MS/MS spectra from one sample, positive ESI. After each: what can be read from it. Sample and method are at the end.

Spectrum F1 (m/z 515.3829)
104.107|452 = C5H14NO+
184.073|1000 = C9H12O4+•
258.110|26
332.318|32
497.373|108 = C31H49N2O3+
515.385|328 = C31H51N2O4+ precursor
Call: Level 4: C31H50N2O4 | [M+H]+. Retention 7.2 min.

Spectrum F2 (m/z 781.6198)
146.982|119 = C2H5NaO4P+
558.561|25
576.572|28
598.553|1000
722.546|436 = C40H78NNaO6P+
781.625|31 = C43H87N2NaO6P+ precursor
Call: Ion C43H87N2NaO6P+, likely [M+Na]+ of C43H87N2O6P; structure open. Likely class: Sphingolipids. Confidence 0.95. Retention 22.1 min.

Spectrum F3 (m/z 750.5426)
91.054|98 = C7H7+
95.085|89 = C7H11+
119.085|116 = C9H11+
161.962|97
328.253|133
354.279|342 = C24H36NO+
361.273|241 = C23H37O3+
387.290|106 = C25H39O3+
390.276|99 = C20H41NO4P+
404.187|129
417.170|206
418.174|165
435.182|157
436.185|94
451.262|115
460.213|89
609.523|1000 = C41H69O3+
707.472|204
Call: Composition C43H77NO7P+; not identified further. Likely class: Glycerophospholipids. Confidence 0.94. Retention 19.9 min.

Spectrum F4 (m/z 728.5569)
95.085|29
97.101|22
121.101|25
135.117|31
265.252|32
292.300|74 = C20H38N+
339.289|1000 = C21H39O3+
390.276|162 = C20H41NO4P+
710.479|22
Call: Ion C41H79NO7P+, likely [M+H]+ of C41H78NO7P; structure open. Confidence 0.95. Retention 21.9 min.

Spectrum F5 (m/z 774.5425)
91.054|25
93.069|27
117.070|20
119.085|26
131.085|25
133.101|21
145.101|21
146.982|130
184.073|245 = C5H15NO4P+
185.077|46
292.300|47 = C20H38N+
385.273|1000 = C25H37O3+
390.276|221 = C20H41NO4P+
464.313|26
569.541|64
591.523|165 = C37H69NO4+•
715.514|128
Call: Composition C45H77NO7P+; not identified further. Likely class: Glycerophospholipids. Confidence 0.99. Retention 19.7 min.

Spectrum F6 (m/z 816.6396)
97.101|97 = C7H13+
111.117|58 = C8H15+
117.091|138 = C6H13O2+
131.070|59 = C6H11O3+
133.086|1000 = C6H13O3+
135.101|22
175.096|32
177.112|277 = C8H17O4+
221.138|28
Call: Ion C42H90NO13+, likely [M+NH4]+ of C42H86O13; structure open. Likely class: Organooxygen compounds. Confidence 0.93. Retention 11.6 min.
Chance of each structure for C42H86O13 [M+NH4]+: CCCCCCCCCCCCCCCCCCOCCOCCOCCOCCOCCOCCOCCOCCOCCOCCOCCOCCO, p=0.49; other, p=0.51

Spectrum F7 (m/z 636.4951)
104.107|436 = C5H14NO+
125.000|20 = C2H6O4P+
184.073|1000 = C5H15NO4P+
258.110|30
453.430|29 = C29H57O3+
618.485|113
636.495|192 = C34H71NO7P+ precursor
Call: C34H70NO7P, seen as [M+H]+: LPC 26:0. Retention 18.2 min.

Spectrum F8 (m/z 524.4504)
97.101|58 = C7H13+
111.117|50 = C8H15+
117.091|42 = C6H13O2+
133.086|1000
162.085|42
177.112|265
195.123|55 = C8H19O5+
239.149|61 = C10H23O6+
283.175|157 = C12H27O7+
284.869|21
313.311|33
507.425|39
Call: Ion C28H62NO7+, likely [M+NH4]+ of C28H58O7; structure open. Likely class: Organooxygen compounds. Confidence 0.98. Retention 10.8 min.
Chance of each structure for C28H58O7 [M+NH4]+: CCCCCCCCCCCCCCCCOCCOCCOCCOCCOCCOCCO, p=0.47; other, p=0.53

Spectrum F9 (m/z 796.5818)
91.054|31
93.070|26
95.085|62 = C7H11+
97.101|24
105.070|33
109.101|44 = C8H13+
119.085|42 = C9H11+
123.117|27
131.086|22
133.101|36
184.073|181 = C5H15NO4P+
203.179|48 = C15H23+
267.268|38
341.305|46 = C21H41O3+
358.310|47 = C24H40NO+
389.305|29
655.566|1000 = C43H75O4+
796.573|191
Call: Composition C45H83NO8P+; not identified further. Likely class: Glycerophospholipids. Confidence 0.99. Retention 22.0 min.

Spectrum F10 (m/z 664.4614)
121.065|234 = C8H9O+
131.070|67 = C6H11O3+
133.086|1000 = C6H13O3+
147.080|159 = C10H11O+
149.096|60 = C10H13O+
163.111|33
165.091|278 = C10H13O2+
175.096|46 = C8H15O4+
177.112|241 = C8H17O4+
191.106|76 = C12H15O2+
209.117|105 = C12H17O3+
221.138|46 = C10H21O5+
233.190|544 = C16H25O+
259.206|73 = C18H27O+
275.237|32
277.216|892 = C18H29O2+
303.231|32
321.242|74 = C20H33O3+
Call: Ion C34H66NO11+, likely [M+NH4]+ of C34H62O11; structure open. Likely class: Benzene and substituted derivatives. Confidence 0.97. Retention 5.7 min.
Chance of each structure for C34H62O11 [M+NH4]+: Oxtoxynol-10, CC(C)(C)CC(C)(C)c1ccc(OCCOCCOCCOCCOCCOCCOCCOCCOCCOCCO)cc1, p=0.47; CCCCCCCCc1ccc(OCCOCCOCCOCCOCCOCCOCCOCCOCCOCCO)cc1, p=0.09; CCCCCC(C)(C)c1ccc(OCCOCCOCCOCCOCCOCCOCCOCCOCCOCCO)cc1, p=0.03; other, p=0.41

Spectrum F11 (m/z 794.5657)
91.054|53 = C7H7+
93.070|42 = C7H9+
95.085|82 = C7H11+
97.101|49 = C7H13+
105.070|48 = C8H9+
109.101|56 = C8H13+
119.085|64 = C9H11+
133.101|52 = C10H13+
146.982|100
184.073|257 = C5H15NO4P+
203.179|48 = C15H23+
341.305|81 = C21H41O3+
356.295|52 = C24H38NO+
387.288|41 = C25H39O3+
589.555|70 = C39H73O3+
611.538|53 = C41H71O3+
653.549|1000 = C43H73O4+
735.530|129 = C43H76O7P+
Call: Composition C45H81NO8P+; not identified further. Likely class: Glycerophospholipids. Confidence 1.00. Retention 21.7 min.

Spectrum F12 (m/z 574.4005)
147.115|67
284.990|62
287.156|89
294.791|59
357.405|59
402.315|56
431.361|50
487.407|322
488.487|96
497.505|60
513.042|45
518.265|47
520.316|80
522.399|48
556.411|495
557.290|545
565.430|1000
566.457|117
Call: No confident match or formula. Retention 5.2 min.

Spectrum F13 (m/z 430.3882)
98.096|25
116.107|25
156.138|151 = C9H18NO+
174.149|1000 = C9H20NO2+
297.279|583 = C19H37O2+
412.379|50 = C25H50NO3+
430.389|983 = C25H52NO4+ precursor
Call: Ion C25H52NO4+, likely [M+H]+ of C25H51NO4; structure open. Likely class: Fatty Acyls. Confidence 0.98. Retention 12.2 min.
Chance of each structure for C25H51NO4 [M+H]+: CCCCCCCCCCCCCCCC(=O)OC(C)CN(CC(C)O)CC(C)O (in silico), p=0.17; other, p=0.83

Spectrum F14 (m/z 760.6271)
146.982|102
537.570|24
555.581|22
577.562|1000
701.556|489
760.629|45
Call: No confident match or formula. Retention 18.5 min.

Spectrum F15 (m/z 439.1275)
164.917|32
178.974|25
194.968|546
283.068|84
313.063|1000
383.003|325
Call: Not annotated. Retention 4.4 min.

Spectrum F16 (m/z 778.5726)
91.054|71 = C7H7+
93.070|80 = C7H9+
95.085|67 = C7H11+
99.117|70 = C7H15+
105.070|51 = C8H9+
107.085|58 = C8H11+
109.101|53 = C8H13+
117.070|47 = C9H9+
119.085|95 = C9H11+
121.101|68 = C9H13+
131.085|75 = C10H11+
133.101|72 = C10H13+
145.101|56 = C11H13+
354.279|362 = C24H36NO+
369.277|59
387.288|71 = C25H39O3+
389.305|145 = C25H41O3+
637.555|1000 = C43H73O3+
Call: Ion C45H81NO7P+, likely [M+H]+ of C45H80NO7P; structure open. Likely class: Glycerophospholipids. Confidence 0.99. Retention 21.6 min.

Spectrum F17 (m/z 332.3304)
91.054|81 = C7H7+
240.269|163 = C16H34N+
241.272|15
332.331|1000 = C23H42N+ precursor
Call: Benzyl-dimethyl-tetradecylammonium, CCCCCCCCCCCCCC[N+](C)(C)Cc1ccccc1 or a close isomer (C23H42N, [M]+). Likely class: Benzene and substituted derivatives. Confidence 0.97. Retention 7.6 min.
Chance of each structure for C23H42N [M]+: Benzyl-dimethyl-tetradecylammonium, CCCCCCCCCCCCCC[N+](C)(C)Cc1ccccc1, p=0.97; other, p=0.03

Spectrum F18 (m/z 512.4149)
97.101|43 = C7H13+
111.117|31
117.091|62 = C6H13O2+
133.086|1000 = C6H13O3+
169.195|30
177.112|308 = C8H17O4+
195.123|23
213.222|21
221.138|36
239.149|37
257.248|73 = C16H33O2+
283.175|38
301.274|27
327.201|103 = C14H31O8+
495.389|38
Call: Ion C26H58NO8+, likely [M+NH4]+ of C26H54O8; structure open. Likely class: Organooxygen compounds. Confidence 0.93. Retention 7.3 min.
Chance of each structure for C26H54O8 [M+NH4]+: Dodecylheptaglycol, CCCCCCCCCCCCOCCOCCOCCOCCOCCOCCOCCO, p=0.38; CCCCCCCCCCC(C)OCCOCCOCCOCCOCCOCCOCCO (in silico), p=0.04; CCCCCCCC(CCCC)OCCOCCOCCOCCOCCOCCOCCO, p=0.04; other, p=0.54

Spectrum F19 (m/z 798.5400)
95.085|64 = C7H11+
97.064|51 = C6H9O+
120.966|443
121.101|59 = C9H13+
135.117|52 = C10H15+
145.998|101 = C2H6NNaO3P+
164.008|551 = C2H8NNaO4P+
176.992|66 = C3H7NaO5P+
184.073|610
185.077|80
307.299|291 = C21H39O+
427.258|45 = C21H41NaO5P+
445.269|101 = C21H43NaO6P+
487.221|433 = C25H37NaO6P+
635.540|98 = C43H71O3+
657.522|1000
675.532|145
755.498|840 = C43H73NaO7P+
Call: Composition C45H78NNaO7P+; not identified further. Confidence 0.92. Retention 21.4 min.

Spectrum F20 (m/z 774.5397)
95.085|45 = C7H11+
120.966|263
121.101|32
145.998|64
164.008|370
176.992|34
184.073|1000 = C5H15NO4P+
185.077|131
186.078|30
307.299|139 = C21H39O+
414.274|39
445.269|54 = C23H42O6P+
463.222|231 = C25H36O6P+
611.540|85 = C41H71O3+
633.521|489
651.532|67 = C43H71O4+
731.499|599 = C43H72O7P+
774.537|101 = C45H77NO7P+ precursor
Call: Formula only (level 4): ion C45H77NO7P+; adduct uncertain. Retention 21.9 min.

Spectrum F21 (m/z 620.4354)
121.065|208 = C8H9O+
131.070|76 = C6H11O3+
133.086|1000 = C6H13O3+
147.080|138 = C10H11O+
149.096|57 = C10H13O+
165.091|317 = C10H13O2+
167.107|42 = C10H15O2+
177.112|280 = C8H17O4+
191.107|72 = C12H15O2+
209.117|153 = C12H17O3+
211.133|42 = C12H19O3+
221.138|56 = C10H21O5+
233.190|516 = C16H25O+
259.205|80 = C18H27O+
277.216|971 = C18H29O2+
321.242|96 = C20H33O3+
491.285|62 = C24H43O10+
603.410|49 = C32H59O10+
Call: Ion C32H62NO10+, likely [M+NH4]+ of C32H58O10; structure open. Confidence 1.00. Retention 5.8 min.
Chance of each structure for C32H58O10 [M+NH4]+: Igepal CA, CC(C)(C)CC(C)(C)c1ccc(OCCOCCOCCOCCOCCOCCOCCOCCOCCO)cc1, p=0.44; CCCCCCCCc1ccc(OCCOCCOCCOCCOCCOCCOCCOCCOCCO)cc1, p=0.14; other, p=0.42

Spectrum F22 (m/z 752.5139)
121.065|143 = C8H9O+
131.070|129 = C6H11O3+
133.086|1000 = C6H13O3+
147.081|113 = C10H11O+
165.091|192 = C10H13O2+
175.096|90 = C8H15O4+
177.112|313 = C8H17O4+
191.107|81 = C12H15O2+
209.117|67 = C12H17O3+
211.133|47 = C12H19O3+
221.138|71 = C10H21O5+
233.190|431 = C16H25O+
259.206|87 = C18H27O+
277.216|824 = C18H29O2+
303.232|50 = C20H31O2+
321.242|118 = C20H33O3+
735.491|56
752.518|81 = C38H74NO13+ precursor
Call: Ion C38H74NO13+, likely [M+NH4]+ of C38H70O13; structure open. Confidence 0.98. Retention 5.6 min.
Chance of each structure for C38H70O13 [M+NH4]+: CC(C)(C)CC(C)(C)c1ccc(OCCOCCOCCOCCOCCOCCOCCOCCOCCOCCOCCOCCO)cc1, p=0.48; CCCCCCCCc1ccc(OCCOCCOCCOCCOCCOCCOCCOCCOCCOCCOCCOCCO)cc1, p=0.12; other, p=0.40

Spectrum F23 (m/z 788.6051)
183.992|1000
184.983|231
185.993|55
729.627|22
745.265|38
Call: Unassigned. Retention 20.8 min.

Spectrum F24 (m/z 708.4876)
121.065|217 = C8H9O+
131.070|97 = C6H11O3+
133.086|1000 = C6H13O3+
147.080|175 = C10H11O+
149.096|68 = C10H13O+
165.091|245 = C10H13O2+
175.096|55 = C8H15O4+
177.112|241 = C8H17O4+
191.107|50 = C12H15O2+
193.123|39
209.117|88 = C12H17O3+
211.133|40
233.190|602 = C16H25O+
259.206|95 = C18H27O+
275.237|40 = C19H31O+
277.216|926 = C18H29O2+
321.242|79 = C20H33O3+
383.157|50
Call: Ion C36H70NO12+, likely [M+NH4]+ of C36H66O12; structure open. Confidence 0.90. Retention 5.6 min.
Chance of each structure for C36H66O12 [M+NH4]+: Octoxynol-11, CC(C)(C)CC(C)(C)c1ccc(OCCOCCOCCOCCOCCOCCOCCOCCOCCOCCOCCO)cc1, p=0.44; CCCCCCCCc1ccc(OCCOCCOCCOCCOCCOCCOCCOCCOCCOCCOCCO)cc1, p=0.20; other, p=0.36

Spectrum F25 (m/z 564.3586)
114.066|29
117.091|20
131.070|60 = C6H11O3+
133.086|1000 = C6H13O3+ (*CCOCCOCCO)
147.047|32
175.097|31
177.112|272 = C8H17O4+ (*CCOCCOCCOCCO)
221.139|33
547.331|20
Call: dodecaethylene glycol, OCCOCCOCCOCCOCCOCCOCCOCCOCCOCCOCCOCCO; C24H50O13, [M+NH4]+. No standard was run. Likely class: Organooxygen compounds. Confidence 0.92. Retention 2.5 min.
Chance of each structure for C24H50O13 [M+NH4]+: dodecaethylene glycol, OCCOCCOCCOCCOCCOCCOCCOCCOCCOCCOCCOCCO, p=0.92; other, p=0.08

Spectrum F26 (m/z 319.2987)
95.085|79 = C7H11+
109.101|84 = C8H13+
121.101|21 = C9H13+
123.117|59 = C9H15+
135.117|24 = C10H15+
137.133|41 = C10H17+
147.117|9 = C11H15+
149.132|20 = C11H17+
151.148|21 = C11H19+
163.147|9 = C12H19+
165.164|14 = C12H21+
175.148|10 = C13H19+
179.179|10 = C13H23+
235.206|12 = C16H27O+
249.221|14
263.237|11 = C18H31O+
301.289|91 = C22H37+
319.299|1000 = C22H39O+ precursor
Call: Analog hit: FA 18:2 | [M+H-H2O]+ | delta +56.0626 | +C4H8. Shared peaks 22, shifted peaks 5. That gives C22H39O+. Most simply C4H8 more (longer chain), position undetermined. The formula is firmer than the structure. Retention 12.1 min.

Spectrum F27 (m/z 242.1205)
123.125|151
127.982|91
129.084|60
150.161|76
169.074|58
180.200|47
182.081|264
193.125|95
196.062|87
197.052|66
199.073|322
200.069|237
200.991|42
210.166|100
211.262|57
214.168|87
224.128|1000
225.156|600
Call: Not annotated. Retention 3.4 min.

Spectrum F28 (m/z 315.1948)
183.174|89
184.178|25
187.112|583 = C13H15O+
199.112|30 = C14H15O+
213.127|15 = C15H17O+
225.185|12
227.143|33 = C16H19O+
254.212|15
269.190|104 = C19H25O+
273.148|15 = C17H21O3+
315.195|1000 = C20H27O3+ precursor
Call: [M+H]+ of 1,4a-dimethyl-9-oxo-7-propan-2-yl-3,4,10,10a-tetrahydro-2H-phenanthrene-1-carboxylic acid (C20H26O3); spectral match. CC(C)c1ccc2c(c1)C(=O)CC1C(C)(C(=O)O)CCCC21C. Retention 3.7 min.

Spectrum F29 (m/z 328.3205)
146.092|30
239.237|1000 = C16H31O+
328.321|894 = C20H42NO2+ precursor
Call: Composition C20H42NO2+; not identified further. Confidence 0.97. Retention 6.8 min.

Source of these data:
Species: Homo sapiens
Instrument: LTQ Velos ETD
Preparation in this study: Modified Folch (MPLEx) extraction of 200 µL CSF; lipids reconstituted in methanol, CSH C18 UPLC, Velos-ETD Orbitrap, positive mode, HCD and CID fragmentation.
Sample: method: lipidomics LC-MS/MS positive mode; clinical group: undiagnosed disease patient or family member; material: cerebrospinal fluid
Study: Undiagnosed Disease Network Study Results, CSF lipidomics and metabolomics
